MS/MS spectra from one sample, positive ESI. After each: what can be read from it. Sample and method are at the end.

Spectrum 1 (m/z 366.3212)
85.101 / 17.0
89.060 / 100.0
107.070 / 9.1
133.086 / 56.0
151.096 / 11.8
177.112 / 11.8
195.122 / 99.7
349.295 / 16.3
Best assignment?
C19H44NO5+; most likely C19H40O5 as [M+NH4]+. No structure assigned. Likely class: Organooxygen compounds. (p = 0.99). RT = 10.6 min.
Peaks:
85.101 C6H13+
107.070 C4H11O3+
151.096 C6H15O4+
195.122 C8H19O5+
349.295 C19H41O5+ (loss of NH3)
Ranked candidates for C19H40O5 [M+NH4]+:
0.49 2-[2-[2-(2-undecoxyethoxy)ethoxy]ethoxy]ethanol, CCCCCCCCCCCOCCOCCOCCOCCO
0.51 other

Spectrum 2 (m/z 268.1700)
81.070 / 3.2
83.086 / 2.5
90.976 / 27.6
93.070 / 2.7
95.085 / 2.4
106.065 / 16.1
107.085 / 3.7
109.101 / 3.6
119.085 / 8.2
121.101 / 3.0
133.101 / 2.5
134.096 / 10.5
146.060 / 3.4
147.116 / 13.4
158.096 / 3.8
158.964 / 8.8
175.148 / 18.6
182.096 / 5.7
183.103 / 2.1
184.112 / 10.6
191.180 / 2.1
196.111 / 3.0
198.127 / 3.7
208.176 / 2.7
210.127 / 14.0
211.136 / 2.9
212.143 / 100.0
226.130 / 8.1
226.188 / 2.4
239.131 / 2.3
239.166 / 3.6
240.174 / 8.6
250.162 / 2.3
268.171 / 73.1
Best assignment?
Composition C18H22NO+; not identified further. May be an in-source fragment. (p = 0.92). RT = 10.6 min.
Peaks:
106.065 C7H8N+
119.085 C9H11+
134.096 C9H12N+
147.116 C11H15+
175.148 C13H19+ (loss of C5H3NO)
182.096 C13H12N+ (loss of C5H10O)
184.112 C13H14N+ (loss of C5H8O)
210.127 C15H16N+ (loss of C3H6O)
212.143 C15H18N+ (loss of C3H4O)
240.174 C17H22N+ (loss of CO)
268.171 C18H22NO+ (precursor)

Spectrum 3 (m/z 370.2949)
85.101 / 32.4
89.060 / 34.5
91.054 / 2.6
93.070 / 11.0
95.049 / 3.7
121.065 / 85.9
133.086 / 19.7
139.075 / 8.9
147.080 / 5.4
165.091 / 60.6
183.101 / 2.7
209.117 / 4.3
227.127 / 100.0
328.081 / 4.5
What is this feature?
C21H40NO4+; most likely C21H36O4 as [M+NH4]+. No structure assigned. Likely class: Phenol ethers. (p = 0.99). RT = 10.7 min.
Peaks:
85.101 C6H13+
93.070 C7H9+
121.065 C8H9O+
139.075 C8H11O2+
147.080 C10H11O+
165.091 C10H13O2+
227.127 C12H19O4+
Ranked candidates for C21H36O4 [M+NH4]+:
0.29 CCCCCCC(C)(C)c1ccc(OCCOCCOCCO)cc1
0.71 other

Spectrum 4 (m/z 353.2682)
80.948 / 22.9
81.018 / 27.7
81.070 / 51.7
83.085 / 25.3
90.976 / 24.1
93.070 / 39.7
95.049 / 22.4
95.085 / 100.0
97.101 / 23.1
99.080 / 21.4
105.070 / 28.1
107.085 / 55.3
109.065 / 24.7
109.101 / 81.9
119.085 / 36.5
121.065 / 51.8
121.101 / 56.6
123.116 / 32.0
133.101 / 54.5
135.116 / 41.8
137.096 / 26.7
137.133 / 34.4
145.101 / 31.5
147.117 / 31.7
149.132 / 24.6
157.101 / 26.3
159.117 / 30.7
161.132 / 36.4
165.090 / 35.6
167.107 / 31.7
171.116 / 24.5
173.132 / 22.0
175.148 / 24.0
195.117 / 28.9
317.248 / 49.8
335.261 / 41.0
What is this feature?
C21H37O4+; most likely C21H36O4 as [M+H]+. No structure assigned. (p = 0.88). RT = 10.7 min.
Peaks:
81.018 CH5O4+
81.070 C6H9+
83.085 C6H11+
93.070 C7H9+
95.049 C6H7O+
95.085 C7H11+
97.101 C7H13+
99.080 C6H11O+
105.070 C8H9+
107.085 C8H11+
109.065 C7H9O+
109.101 C8H13+
119.085 C9H11+
121.065 C8H9O+
121.101 C9H13+
123.116 C9H15+
133.101 C10H13+
135.116 C10H15+
137.096 C9H13O+
137.133 C10H17+
145.101 C11H13+
147.117 C11H15+
149.132 C11H17+
157.101 C12H13+
159.117 C12H15+
161.132 C12H17+
165.090 C10H13O2+
167.107 C10H15O2+
171.116 C13H15+
173.132 C13H17+
175.148 C13H19+
317.248 C21H33O2+ (loss of 2 H2O)

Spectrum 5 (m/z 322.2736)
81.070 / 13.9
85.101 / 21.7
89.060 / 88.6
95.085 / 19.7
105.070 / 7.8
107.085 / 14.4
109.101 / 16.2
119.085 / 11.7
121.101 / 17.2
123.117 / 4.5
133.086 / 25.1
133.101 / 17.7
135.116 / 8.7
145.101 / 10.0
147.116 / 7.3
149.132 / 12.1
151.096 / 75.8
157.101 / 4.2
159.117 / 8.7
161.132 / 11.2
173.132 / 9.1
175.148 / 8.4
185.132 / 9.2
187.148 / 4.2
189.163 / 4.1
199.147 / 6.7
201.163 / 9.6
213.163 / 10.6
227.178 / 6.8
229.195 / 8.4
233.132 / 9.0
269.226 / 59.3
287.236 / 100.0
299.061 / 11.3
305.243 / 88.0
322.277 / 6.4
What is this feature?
C20H36NO2+; most likely C20H32O2 as [M+NH4]+. No structure assigned. (p = 0.99). RT = 10.7 min.
Peaks:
81.070 C6H9+
85.101 C6H13+
95.085 C7H11+
105.070 C8H9+
107.085 C8H11+
109.101 C8H13+
119.085 C9H11+
121.101 C9H13+
123.117 C9H15+
133.101 C10H13+
135.116 C10H15+
145.101 C11H13+
147.116 C11H15+
149.132 C11H17+
157.101 C12H13+
159.117 C12H15+
161.132 C12H17+
173.132 C13H17+
175.148 C13H19+
189.163 C14H21+
227.178 C17H23+ (loss of C3H13NO2)
229.195 C17H25+ (loss of C3H11NO2)
269.226 C20H29+ (loss of 2 H2O + NH3)
287.236 C20H31O+ (loss of H2O + NH3)
322.277 C20H36NO2+ (precursor)

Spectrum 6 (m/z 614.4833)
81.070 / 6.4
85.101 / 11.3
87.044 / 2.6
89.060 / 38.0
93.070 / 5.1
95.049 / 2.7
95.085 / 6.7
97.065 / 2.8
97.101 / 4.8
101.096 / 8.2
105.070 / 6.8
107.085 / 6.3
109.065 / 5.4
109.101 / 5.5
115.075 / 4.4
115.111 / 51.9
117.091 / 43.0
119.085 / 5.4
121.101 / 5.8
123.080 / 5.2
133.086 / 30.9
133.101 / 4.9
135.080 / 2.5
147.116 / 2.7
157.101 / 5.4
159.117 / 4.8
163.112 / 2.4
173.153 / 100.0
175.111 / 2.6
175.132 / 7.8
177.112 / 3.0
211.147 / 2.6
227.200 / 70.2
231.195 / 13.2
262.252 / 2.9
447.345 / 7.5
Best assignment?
C31H68NO10+; most likely C31H64O10 as [M+NH4]+. No structure assigned. Likely class: Organooxygen compounds. (p = 0.94). RT = 10.7 min.
Peaks:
81.070 C6H9+
85.101 C6H13+
89.060 C4H9O2+
93.070 C7H9+
95.085 C7H11+
97.101 C7H13+
101.096 C6H13O+
105.070 C8H9+
107.085 C8H11+
109.065 C7H9O+
109.101 C8H13+
115.075 C6H11O2+
115.111 C7H15O+
117.091 C6H13O2+
119.085 C9H11+
121.101 C9H13+
123.080 C8H11O+
133.086 C6H13O3+
133.101 C10H13+
157.101 C12H13+
159.117 C12H15+
173.153 C10H21O2+
175.132 C9H19O3+
227.200 C14H27O2+
231.195 C13H27O3+
Ranked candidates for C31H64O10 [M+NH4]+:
0.43 CCCCOCC(C)OCC(C)OCC(C)OCC(C)OCC(C)OCC(C)OCC(C)OCC(C)OCC(C)O
0.14 CCCCOC(C)COC(C)COC(C)COC(C)COC(C)COC(C)COC(C)COC(C)COC(C)CO
0.43 other

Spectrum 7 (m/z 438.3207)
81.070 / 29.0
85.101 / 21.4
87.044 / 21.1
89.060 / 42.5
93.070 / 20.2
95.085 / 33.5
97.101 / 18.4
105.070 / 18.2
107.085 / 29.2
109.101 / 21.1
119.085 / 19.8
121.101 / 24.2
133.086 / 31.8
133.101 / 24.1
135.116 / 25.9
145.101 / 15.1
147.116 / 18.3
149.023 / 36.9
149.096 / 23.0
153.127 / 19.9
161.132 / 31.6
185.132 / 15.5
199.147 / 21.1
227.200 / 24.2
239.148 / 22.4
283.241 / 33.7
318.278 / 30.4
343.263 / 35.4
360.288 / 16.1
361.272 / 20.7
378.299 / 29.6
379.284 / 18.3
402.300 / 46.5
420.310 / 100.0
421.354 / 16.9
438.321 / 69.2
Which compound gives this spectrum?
Composition C25H44NO5+; not identified further. (p = 0.99). RT = 10.8 min.
Peaks:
81.070 C6H9+
85.101 C6H13+
87.044 C4H7O2+
93.070 C7H9+
95.085 C7H11+
97.101 C7H13+
105.070 C8H9+
107.085 C8H11+
109.101 C8H13+
119.085 C9H11+
121.101 C9H13+
133.101 C10H13+
135.116 C10H15+
145.101 C11H13+
147.116 C11H15+
149.023 C8H5O3+
149.096 C10H13O+
153.127 C10H17O+
161.132 C12H17+
185.132 C14H17+
199.147 C15H19+
227.200 C14H27O2+
318.278 C21H36NO+
343.263 C23H35O2+ (loss of C2H9NO3)
360.288 C23H38NO2+ (loss of C2H6O3)
361.272 C23H37O3+ (loss of C2H7NO2)
378.299 C23H40NO3+ (loss of C2H4O2)
379.284 C23H39O4+ (loss of C2H5NO)
402.300 C25H40NO3+ (loss of 2 H2O)
420.310 C25H42NO4+ (loss of H2O)
438.321 C25H44NO5+ (precursor)

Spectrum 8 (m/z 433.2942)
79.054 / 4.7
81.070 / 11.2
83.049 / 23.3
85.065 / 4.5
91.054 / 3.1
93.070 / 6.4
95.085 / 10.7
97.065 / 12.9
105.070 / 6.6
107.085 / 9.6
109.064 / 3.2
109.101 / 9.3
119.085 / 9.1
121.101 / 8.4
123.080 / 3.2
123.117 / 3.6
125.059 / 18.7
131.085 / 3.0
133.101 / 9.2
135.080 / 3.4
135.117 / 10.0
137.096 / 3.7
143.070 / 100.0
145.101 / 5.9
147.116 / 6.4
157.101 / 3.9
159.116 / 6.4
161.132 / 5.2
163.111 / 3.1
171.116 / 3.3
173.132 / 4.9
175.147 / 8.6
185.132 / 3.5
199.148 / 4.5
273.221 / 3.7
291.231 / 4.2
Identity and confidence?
Composition C26H41O5+; not identified further. (p = 1.00). RT = 10.8 min.
Peaks:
79.054 C6H7+
81.070 C6H9+
83.049 C5H7O+
85.065 C5H9O+
93.070 C7H9+
95.085 C7H11+
97.065 C6H9O+
105.070 C8H9+
107.085 C8H11+
109.101 C8H13+
119.085 C9H11+
121.101 C9H13+
125.059 C7H9O2+
133.101 C10H13+
135.117 C10H15+
143.070 C7H11O3+
145.101 C11H13+
147.116 C11H15+
159.116 C12H15+
161.132 C12H17+
173.132 C13H17+
175.147 C13H19+
199.148 C15H19+
291.231 C19H31O2+

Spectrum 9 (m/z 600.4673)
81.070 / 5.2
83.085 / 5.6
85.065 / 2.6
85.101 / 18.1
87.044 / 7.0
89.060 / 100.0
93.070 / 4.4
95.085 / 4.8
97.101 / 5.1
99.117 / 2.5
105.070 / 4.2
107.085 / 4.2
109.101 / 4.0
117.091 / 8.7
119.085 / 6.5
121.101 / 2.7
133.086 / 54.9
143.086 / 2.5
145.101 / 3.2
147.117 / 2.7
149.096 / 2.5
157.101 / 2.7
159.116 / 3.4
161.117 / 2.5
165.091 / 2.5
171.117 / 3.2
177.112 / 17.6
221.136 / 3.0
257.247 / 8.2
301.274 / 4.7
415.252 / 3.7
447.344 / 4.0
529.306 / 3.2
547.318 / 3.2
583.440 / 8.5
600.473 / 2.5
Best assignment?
Tentative: Polidocanol (C30H62O10, [M+NH4]+), CCCCCCCCCCCCOCCOCCOCCOCCOCCOCCOCCOCCOCCO, or a close isomer. Chain, branch and double-bond positions are not determined. Compound class: Organooxygen compounds. RT = 10.8 min.
Peaks:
83.085 C6H11+
85.101 C6H13+
87.044 C4H7O2+
89.060 C4H9O2+
97.101 C7H13+
99.117 C7H15+
117.091 C6H13O2+
133.086 C6H13O3+
161.117 C8H17O3+
177.112 C8H17O4+
257.247 C16H33O2+
301.274 C18H37O3+
415.252 C18H39O10+
583.440 C30H63O10+ (loss of NH3)
600.473 C30H66NO10+ (precursor)

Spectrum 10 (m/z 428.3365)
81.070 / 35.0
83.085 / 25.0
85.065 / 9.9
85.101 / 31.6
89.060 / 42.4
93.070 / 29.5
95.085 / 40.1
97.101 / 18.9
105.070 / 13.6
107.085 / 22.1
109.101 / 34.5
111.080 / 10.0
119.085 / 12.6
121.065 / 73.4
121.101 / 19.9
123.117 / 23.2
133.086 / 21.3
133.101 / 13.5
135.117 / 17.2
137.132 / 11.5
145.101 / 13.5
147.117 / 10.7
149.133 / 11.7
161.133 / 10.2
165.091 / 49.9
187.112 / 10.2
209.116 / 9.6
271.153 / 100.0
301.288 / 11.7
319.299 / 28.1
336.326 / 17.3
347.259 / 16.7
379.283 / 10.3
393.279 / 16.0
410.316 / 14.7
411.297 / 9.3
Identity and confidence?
C24H46NO5+; most likely C24H42O5 as [M+NH4]+. No structure assigned. (p = 0.95). RT = 10.9 min.
Peaks:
81.070 C6H9+
83.085 C6H11+
85.065 C5H9O+
85.101 C6H13+
93.070 C7H9+
95.085 C7H11+
97.101 C7H13+
105.070 C8H9+
107.085 C8H11+
109.101 C8H13+
111.080 C7H11O+
119.085 C9H11+
121.065 C8H9O+
121.101 C9H13+
123.117 C9H15+
133.101 C10H13+
135.117 C10H15+
137.132 C10H17+
145.101 C11H13+
147.117 C11H15+
149.133 C11H17+
161.133 C12H17+
165.091 C10H13O2+
187.112 C13H15O+
209.116 C12H17O3+
271.153 C14H23O5+
301.288 C22H37+
319.299 C22H39O+
336.326 C22H42NO+ (loss of C2H4O4)
347.259 C22H35O3+ (loss of C2H11NO2)
379.283 C23H39O4+ (loss of CH7NO)

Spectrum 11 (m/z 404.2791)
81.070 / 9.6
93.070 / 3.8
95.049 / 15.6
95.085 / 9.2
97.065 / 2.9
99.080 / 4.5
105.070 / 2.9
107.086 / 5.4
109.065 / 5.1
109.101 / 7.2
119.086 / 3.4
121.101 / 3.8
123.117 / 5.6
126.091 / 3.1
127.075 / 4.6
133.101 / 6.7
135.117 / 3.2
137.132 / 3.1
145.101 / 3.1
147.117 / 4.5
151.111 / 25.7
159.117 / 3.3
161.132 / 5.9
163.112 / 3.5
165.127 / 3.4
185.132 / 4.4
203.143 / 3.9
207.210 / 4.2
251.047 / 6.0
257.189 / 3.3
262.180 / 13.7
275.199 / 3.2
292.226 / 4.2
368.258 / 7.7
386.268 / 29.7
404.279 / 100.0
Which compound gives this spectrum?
Composition C24H38NO4+; not identified further. (p = 0.99). RT = 10.9 min.
Peaks:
81.070 C6H9+
93.070 C7H9+
95.049 C6H7O+
95.085 C7H11+
97.065 C6H9O+
99.080 C6H11O+
105.070 C8H9+
107.086 C8H11+
109.065 C7H9O+
109.101 C8H13+
119.086 C9H11+
121.101 C9H13+
123.117 C9H15+
126.091 C7H12NO+
127.075 C7H11O2+
133.101 C10H13+
135.117 C10H15+
137.132 C10H17+
145.101 C11H13+
147.117 C11H15+
151.111 C10H15O+
159.117 C12H15+
161.132 C12H17+
163.112 C11H15O+
165.127 C11H17O+
185.132 C14H17+
203.143 C14H19O+
207.210 C15H27+
257.189 C18H25O+
262.180 C16H24NO2+
275.199 C18H27O2+
292.226 C18H30NO2+
368.258 C24H34NO2+ (loss of 2 H2O)
386.268 C24H36NO3+ (loss of H2O)
404.279 C24H38NO4+ (precursor)

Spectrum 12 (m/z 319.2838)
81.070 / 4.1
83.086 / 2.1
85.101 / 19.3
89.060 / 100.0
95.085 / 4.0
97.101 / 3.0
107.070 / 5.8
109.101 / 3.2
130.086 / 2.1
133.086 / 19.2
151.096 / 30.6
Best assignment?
Formula C18H38O4, ion [M+H]+. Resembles Triethylene Glycol Monododecyl Ether (O(CCOCCO)CCOCCCCCCCCCCCC) but not peak for peak; possibly an isomer. Branching and double-bond position are not determined by this spectrum. RT = 10.9 min.
Peaks:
85.101 C6H13+
97.101 C7H13+
107.070 C4H11O3+
151.096 C6H15O4+

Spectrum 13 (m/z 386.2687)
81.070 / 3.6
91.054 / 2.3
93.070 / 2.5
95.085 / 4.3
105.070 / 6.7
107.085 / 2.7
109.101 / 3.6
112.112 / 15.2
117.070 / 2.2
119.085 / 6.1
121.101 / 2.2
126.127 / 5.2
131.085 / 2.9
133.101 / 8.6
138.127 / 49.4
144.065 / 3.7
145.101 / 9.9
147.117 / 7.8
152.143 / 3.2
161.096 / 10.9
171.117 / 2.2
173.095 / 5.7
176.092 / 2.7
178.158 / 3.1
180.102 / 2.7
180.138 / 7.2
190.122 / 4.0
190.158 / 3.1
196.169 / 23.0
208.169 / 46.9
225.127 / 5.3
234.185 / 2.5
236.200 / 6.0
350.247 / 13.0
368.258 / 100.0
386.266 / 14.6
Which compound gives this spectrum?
Composition C24H36NO3+; not identified further. (p = 1.00). RT = 10.9 min.
Peaks:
95.085 C7H11+
105.070 C8H9+
112.112 C7H14N+
119.085 C9H11+
126.127 C8H16N+
133.101 C10H13+
138.127 C9H16N+
145.101 C11H13+
147.117 C11H15+
161.096 C11H13O+
173.095 C12H13O+
180.138 C11H18NO+
190.122 C12H16NO+
196.169 C12H22NO+
208.169 C13H22NO+
225.127 C16H17O+
236.200 C15H26NO+
350.247 C24H32NO+ (loss of 2 H2O)
368.258 C24H34NO2+ (loss of H2O)
386.266 C24H36NO3+ (precursor)

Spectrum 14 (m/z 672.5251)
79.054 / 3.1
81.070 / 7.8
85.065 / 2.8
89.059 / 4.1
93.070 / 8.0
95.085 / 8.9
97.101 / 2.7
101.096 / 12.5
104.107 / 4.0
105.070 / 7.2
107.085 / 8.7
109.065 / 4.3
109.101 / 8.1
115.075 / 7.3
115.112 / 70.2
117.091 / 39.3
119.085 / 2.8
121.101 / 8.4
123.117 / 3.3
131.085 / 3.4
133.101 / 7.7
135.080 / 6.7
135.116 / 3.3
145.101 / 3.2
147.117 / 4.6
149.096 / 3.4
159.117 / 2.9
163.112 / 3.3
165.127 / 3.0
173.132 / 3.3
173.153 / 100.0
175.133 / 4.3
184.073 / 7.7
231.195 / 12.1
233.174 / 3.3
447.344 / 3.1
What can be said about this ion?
C34H74NO11+; most likely C34H70O11 as [M+NH4]+. No structure assigned. Likely class: Organooxygen compounds. (p = 0.92). RT = 10.9 min.
Peaks:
81.070 C6H9+
89.059 C4H9O2+
93.070 C7H9+
95.085 C7H11+
101.096 C6H13O+
105.070 C8H9+
107.085 C8H11+
109.065 C7H9O+
109.101 C8H13+
115.075 C6H11O2+
115.112 C7H15O+
117.091 C6H13O2+
121.101 C9H13+
133.101 C10H13+
135.080 C9H11O+
147.117 C11H15+
173.153 C10H21O2+
175.133 C9H19O3+
231.195 C13H27O3+
Ranked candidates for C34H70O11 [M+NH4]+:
0.15 CCCCOC(C)COC(C)COC(C)COC(C)COC(C)COC(C)COC(C)COC(C)COC(C)COC(C)CO
0.12 CCCCOCC(C)OCC(C)OCC(C)OCC(C)OCC(C)OCC(C)OCC(C)OCC(C)OCC(C)OCC(C)O (in silico)
0.73 other

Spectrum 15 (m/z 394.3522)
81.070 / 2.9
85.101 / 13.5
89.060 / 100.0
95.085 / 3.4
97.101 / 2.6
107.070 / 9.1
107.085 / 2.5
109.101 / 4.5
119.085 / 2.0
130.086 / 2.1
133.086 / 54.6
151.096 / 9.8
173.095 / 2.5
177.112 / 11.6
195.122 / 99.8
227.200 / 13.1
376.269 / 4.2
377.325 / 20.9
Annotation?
C21H48NO5+; most likely C21H44O5 as [M+NH4]+. No structure assigned. Likely class: Organooxygen compounds. (p = 0.95). RT = 11.0 min.
Peaks:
85.101 C6H13+
107.070 C4H11O3+
109.101 C8H13+
151.096 C6H15O4+
195.122 C8H19O5+
377.325 C21H45O5+ (loss of NH3)
Ranked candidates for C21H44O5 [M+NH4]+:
0.13 2-[2-[2-(2-tridecoxyethoxy)ethoxy]ethoxy]ethanol, CCCCCCCCCCCCCOCCOCCOCCOCCO
0.06 2-[2-[2-(2-tridecan-7-yloxyethoxy)ethoxy]ethoxy]ethanol, CCCCCCC(CCCCCC)OCCOCCOCCOCCO
0.04 CCCCCCCCCCCC(C)OCCOCCOCCOCCO (in silico)
0.77 other

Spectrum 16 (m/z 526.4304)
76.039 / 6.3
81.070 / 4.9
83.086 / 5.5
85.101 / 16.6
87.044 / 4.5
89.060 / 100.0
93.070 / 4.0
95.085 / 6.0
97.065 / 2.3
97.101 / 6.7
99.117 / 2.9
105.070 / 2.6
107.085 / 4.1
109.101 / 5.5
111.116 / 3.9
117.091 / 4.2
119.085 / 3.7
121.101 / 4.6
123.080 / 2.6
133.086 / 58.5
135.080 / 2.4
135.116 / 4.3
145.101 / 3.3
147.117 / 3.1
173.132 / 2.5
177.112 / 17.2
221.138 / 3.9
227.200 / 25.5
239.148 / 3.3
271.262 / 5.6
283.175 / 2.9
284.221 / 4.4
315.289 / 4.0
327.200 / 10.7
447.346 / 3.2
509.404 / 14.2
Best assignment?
C27H60NO8+; most likely C27H56O8 as [M+NH4]+. No structure assigned. Likely class: Organooxygen compounds. (p = 0.92). RT = 11.1 min.
Peaks:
81.070 C6H9+
83.086 C6H11+
85.101 C6H13+
87.044 C4H7O2+
95.085 C7H11+
97.101 C7H13+
107.085 C8H11+
109.101 C8H13+
117.091 C6H13O2+
121.101 C9H13+
135.116 C10H15+
227.200 C14H27O2+
271.262 C17H35O2+
284.221 C16H30NO3+
327.200 C14H31O8+
509.404 C27H57O8+ (loss of NH3)
Ranked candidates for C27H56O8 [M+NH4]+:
0.30 CCCCCCCCCCCCCOCCOCCOCCOCCOCCOCCOCCO
0.16 CC(C)CCCCCCCCCCOCCOCCOCCOCCOCCOCCOCCO
0.54 other

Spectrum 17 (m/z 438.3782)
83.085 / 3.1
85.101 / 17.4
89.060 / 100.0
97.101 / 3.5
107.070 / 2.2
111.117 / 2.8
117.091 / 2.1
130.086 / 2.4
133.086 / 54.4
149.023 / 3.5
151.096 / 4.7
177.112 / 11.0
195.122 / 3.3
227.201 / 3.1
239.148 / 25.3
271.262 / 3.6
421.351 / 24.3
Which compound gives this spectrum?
C23H52NO6+; most likely C23H48O6 as [M+NH4]+. No structure assigned. (p = 0.98). RT = 11.1 min.
Peaks:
85.101 C6H13+
151.096 C6H15O4+
239.148 C10H23O6+
421.351 C23H49O6+ (loss of NH3)
Ranked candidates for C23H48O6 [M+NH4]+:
0.30 2-[2-[2-[2-(2-tridecoxyethoxy)ethoxy]ethoxy]ethoxy]ethanol, CCCCCCCCCCCCCOCCOCCOCCOCCOCCO
0.70 other

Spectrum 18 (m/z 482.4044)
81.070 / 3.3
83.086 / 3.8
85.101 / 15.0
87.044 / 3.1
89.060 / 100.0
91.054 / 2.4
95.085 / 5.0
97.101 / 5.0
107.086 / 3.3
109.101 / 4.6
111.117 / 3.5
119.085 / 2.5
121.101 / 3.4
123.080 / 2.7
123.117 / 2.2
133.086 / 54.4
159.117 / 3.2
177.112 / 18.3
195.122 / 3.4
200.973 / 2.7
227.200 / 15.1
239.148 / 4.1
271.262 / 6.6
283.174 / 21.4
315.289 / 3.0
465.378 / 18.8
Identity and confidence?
C25H56NO7+; most likely C25H52O7 as [M+NH4]+. No structure assigned. Likely class: Organooxygen compounds. (p = 0.96). RT = 11.1 min.
Peaks:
85.101 C6H13+
95.085 C7H11+
97.101 C7H13+
109.101 C8H13+
227.200 C14H27O2+
239.148 C10H23O6+
283.174 C12H27O7+
465.378 C25H53O7+ (loss of NH3)
Ranked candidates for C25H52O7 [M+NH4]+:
0.30 CCCCCCCCCCCCCOCCOCCOCCOCCOCCOCCO
0.09 CC(C)CCCCCCCCCCOCCOCCOCCOCCOCCOCCO
0.61 other
